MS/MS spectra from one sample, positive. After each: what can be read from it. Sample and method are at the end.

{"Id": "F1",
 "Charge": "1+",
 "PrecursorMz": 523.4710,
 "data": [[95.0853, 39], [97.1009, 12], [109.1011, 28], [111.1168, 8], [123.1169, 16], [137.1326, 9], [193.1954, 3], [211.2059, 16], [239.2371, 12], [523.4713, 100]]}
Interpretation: The ion is C33H63O4+. Class: Glycerolipids. Confidence 0.96. Retention time: 69.7 min.
Fragment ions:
m/z 95.0853 C7H11+
m/z 97.1009 C7H13+
m/z 109.1011 C8H13+
m/z 111.1168 C8H15+
m/z 123.1169 C9H15+
m/z 137.1326 C10H17+
m/z 193.1954 C14H25+
m/z 211.2059 C14H27O+
m/z 239.2371 C16H31O+
m/z 523.4713 precursor

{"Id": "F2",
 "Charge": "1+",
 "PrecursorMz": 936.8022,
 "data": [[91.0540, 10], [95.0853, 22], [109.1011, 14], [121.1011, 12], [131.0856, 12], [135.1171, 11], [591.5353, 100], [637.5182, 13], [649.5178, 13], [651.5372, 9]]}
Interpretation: triacylglycerol; TG 57:7; C60H102O6; [M+NH4]+. Retention time: 70.7 min.
Fragment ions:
m/z 91.0540 C7H7+
m/z 95.0853 C7H11+
m/z 109.1011 C8H13+
m/z 121.1011 C9H13+
m/z 131.0856 C10H11+
m/z 135.1171 C10H15+
m/z 591.5353 C38H71O4+
m/z 637.5182 C42H69O4+
m/z 649.5178 C43H69O4+
m/z 651.5372 C43H71O4+

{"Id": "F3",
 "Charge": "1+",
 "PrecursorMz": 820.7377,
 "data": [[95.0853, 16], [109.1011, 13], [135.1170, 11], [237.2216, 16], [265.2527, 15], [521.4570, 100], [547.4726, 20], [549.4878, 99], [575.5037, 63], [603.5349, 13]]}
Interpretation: [M+NH4]+ of TG 48:2, C51H94O6 (rule-based lipid annotation). Sum composition; the individual chains are not resolved. Retention time: 69.6 min.
Fragment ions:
m/z 95.0853 C7H11+
m/z 109.1011 C8H13+
m/z 135.1170 C10H15+
m/z 237.2216 C16H29O+
m/z 265.2527 C18H33O+
m/z 521.4570 C33H61O4+
m/z 547.4726 C35H63O4+
m/z 549.4878 C35H65O4+
m/z 575.5037 C37H67O4+
m/z 603.5349 C39H71O4+

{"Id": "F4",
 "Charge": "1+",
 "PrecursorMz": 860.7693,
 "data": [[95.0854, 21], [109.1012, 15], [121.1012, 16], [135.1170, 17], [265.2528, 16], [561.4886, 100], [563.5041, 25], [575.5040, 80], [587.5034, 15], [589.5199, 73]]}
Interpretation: Lipid: TG 51:3 (C54H98O6, [M+NH4]+). Retention time: 70.1 min.
Fragment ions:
m/z 95.0854 C7H11+
m/z 109.1012 C8H13+
m/z 121.1012 C9H13+
m/z 135.1170 C10H15+
m/z 265.2528 C18H33O+
m/z 561.4886 C36H65O4+
m/z 563.5041 C36H67O4+
m/z 575.5040 C37H67O4+
m/z 587.5034 C38H67O4+
m/z 589.5199 C38H69O4+

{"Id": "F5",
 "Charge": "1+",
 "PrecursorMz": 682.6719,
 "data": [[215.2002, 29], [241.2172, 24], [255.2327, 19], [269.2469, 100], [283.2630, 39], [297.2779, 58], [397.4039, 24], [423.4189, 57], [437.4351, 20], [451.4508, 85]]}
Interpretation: Likely formula C43H84O4 ([M+NH4]+, ion C43H88NO4+). Confidence 0.94. Retention time: 70.6 min.
Fragment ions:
m/z 215.2002 C13H27O2+
m/z 241.2172 C15H29O2+
m/z 255.2327 C16H31O2+
m/z 269.2469 C17H33O2+
m/z 283.2630 C18H35O2+
m/z 297.2779 C19H37O2+
m/z 397.4039 C26H53O2+
m/z 423.4189 C28H55O2+
m/z 437.4351 C29H57O2+
m/z 451.4508 C30H59O2+

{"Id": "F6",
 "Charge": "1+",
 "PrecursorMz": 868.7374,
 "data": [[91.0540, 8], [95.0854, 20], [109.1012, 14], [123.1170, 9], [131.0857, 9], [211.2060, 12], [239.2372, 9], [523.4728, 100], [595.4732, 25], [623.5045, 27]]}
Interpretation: Level 3: TG 52:6 | C55H94O6 | [M+NH4]+. Sum composition; the individual chains are not resolved. Retention time: 69.2 min.
Fragment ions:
m/z 91.0540 C7H7+
m/z 95.0854 C7H11+
m/z 109.1012 C8H13+
m/z 123.1170 C9H15+
m/z 131.0857 C10H11+
m/z 211.2060 C14H27O+
m/z 239.2372 C16H31O+
m/z 523.4728 C33H63O4+
m/z 595.4732 C39H63O4+
m/z 623.5045 C41H67O4+

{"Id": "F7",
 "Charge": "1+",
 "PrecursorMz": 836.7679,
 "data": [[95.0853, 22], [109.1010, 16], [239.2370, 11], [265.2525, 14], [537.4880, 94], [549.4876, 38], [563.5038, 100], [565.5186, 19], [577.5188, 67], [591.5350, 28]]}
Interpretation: Lipid: TG 49:1 (C52H98O6, [M+NH4]+). Retention time: 70.7 min.
Fragment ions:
m/z 95.0853 C7H11+
m/z 109.1010 C8H13+
m/z 239.2370 C16H31O+
m/z 265.2525 C18H33O+
m/z 537.4880 C34H65O4+
m/z 549.4876 C35H65O4+
m/z 563.5038 C36H67O4+
m/z 565.5186 C36H69O4+
m/z 577.5188 C37H69O4+
m/z 591.5350 C38H71O4+

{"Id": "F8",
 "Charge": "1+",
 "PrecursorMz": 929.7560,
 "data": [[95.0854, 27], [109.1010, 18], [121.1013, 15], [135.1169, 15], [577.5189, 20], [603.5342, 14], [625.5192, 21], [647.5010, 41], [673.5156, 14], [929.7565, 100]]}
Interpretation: Best ion formula, uncertain: C59H102NaO6+. Retention time: 70.6 min.
Fragment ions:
m/z 95.0854 C7H11+
m/z 109.1010 C8H13+
m/z 121.1013 C9H13+
m/z 135.1169 C10H15+
m/z 647.5010 C41H68NaO4+
m/z 673.5156 C43H70NaO4+
m/z 929.7565 precursor

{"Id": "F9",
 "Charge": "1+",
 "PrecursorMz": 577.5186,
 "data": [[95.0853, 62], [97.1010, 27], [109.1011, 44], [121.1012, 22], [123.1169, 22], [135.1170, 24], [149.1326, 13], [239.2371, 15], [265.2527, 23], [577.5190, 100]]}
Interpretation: The ion is C37H69O4+. Class: Glycerolipids. Confidence 1.00. Retention time: 70.4 min.
Fragment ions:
m/z 95.0853 C7H11+
m/z 97.1010 C7H13+
m/z 109.1011 C8H13+
m/z 121.1012 C9H13+
m/z 123.1169 C9H15+
m/z 135.1170 C10H15+
m/z 149.1326 C11H17+
m/z 239.2371 C16H31O+
m/z 265.2527 C18H33O+
m/z 577.5190 precursor

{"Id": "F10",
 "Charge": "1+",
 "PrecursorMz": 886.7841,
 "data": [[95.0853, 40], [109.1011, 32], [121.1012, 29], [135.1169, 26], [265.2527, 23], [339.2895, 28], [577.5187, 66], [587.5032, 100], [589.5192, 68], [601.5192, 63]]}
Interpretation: [M+NH4]+ of TG 53:4, C56H100O6 (rule-based lipid annotation). Only the total of carbons and double bonds is known. Retention time: 70.3 min.
Fragment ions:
m/z 95.0853 C7H11+
m/z 109.1011 C8H13+
m/z 121.1012 C9H13+
m/z 135.1169 C10H15+
m/z 265.2527 C18H33O+
m/z 339.2895 C21H39O3+
m/z 577.5187 C37H69O4+
m/z 587.5032 C38H67O4+
m/z 589.5192 C38H69O4+
m/z 601.5192 C39H69O4+

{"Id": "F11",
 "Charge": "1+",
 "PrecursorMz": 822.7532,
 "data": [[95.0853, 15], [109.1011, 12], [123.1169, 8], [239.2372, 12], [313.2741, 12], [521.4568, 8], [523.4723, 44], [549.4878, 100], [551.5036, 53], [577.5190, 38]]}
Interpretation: Level 3: TG 48:1 | C51H96O6 | [M+NH4]+. Retention time: 70.7 min.
Fragment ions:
m/z 95.0853 C7H11+
m/z 109.1011 C8H13+
m/z 123.1169 C9H15+
m/z 239.2372 C16H31O+
m/z 313.2741 C19H37O3+
m/z 521.4568 C33H61O4+
m/z 523.4723 C33H63O4+
m/z 549.4878 C35H65O4+
m/z 551.5036 C35H67O4+
m/z 577.5190 C37H69O4+

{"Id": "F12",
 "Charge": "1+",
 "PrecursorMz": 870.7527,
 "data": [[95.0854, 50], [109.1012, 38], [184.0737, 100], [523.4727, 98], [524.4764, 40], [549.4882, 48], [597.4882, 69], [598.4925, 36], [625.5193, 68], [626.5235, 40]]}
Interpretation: triacylglycerol; TG 52:5; C55H96O6; [M+NH4]+. Retention time: 69.4 min.
Fragment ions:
m/z 95.0854 C7H11+
m/z 109.1012 C8H13+
m/z 523.4727 C33H63O4+
m/z 549.4882 C35H65O4+
m/z 597.4882 C39H65O4+
m/z 625.5193 C41H69O4+

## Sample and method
Species: Homo sapiens
MS platform: LTQ Orbitrap Velos
Study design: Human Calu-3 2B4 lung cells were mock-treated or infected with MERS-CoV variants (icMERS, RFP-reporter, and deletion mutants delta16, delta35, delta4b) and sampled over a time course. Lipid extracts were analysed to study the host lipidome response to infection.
Method: lipidomics, positive mode
Material: Calu-3 2B4 cells
Treatment: MERS-CoV delta4b mutant infection
Time: 3 hours
Project: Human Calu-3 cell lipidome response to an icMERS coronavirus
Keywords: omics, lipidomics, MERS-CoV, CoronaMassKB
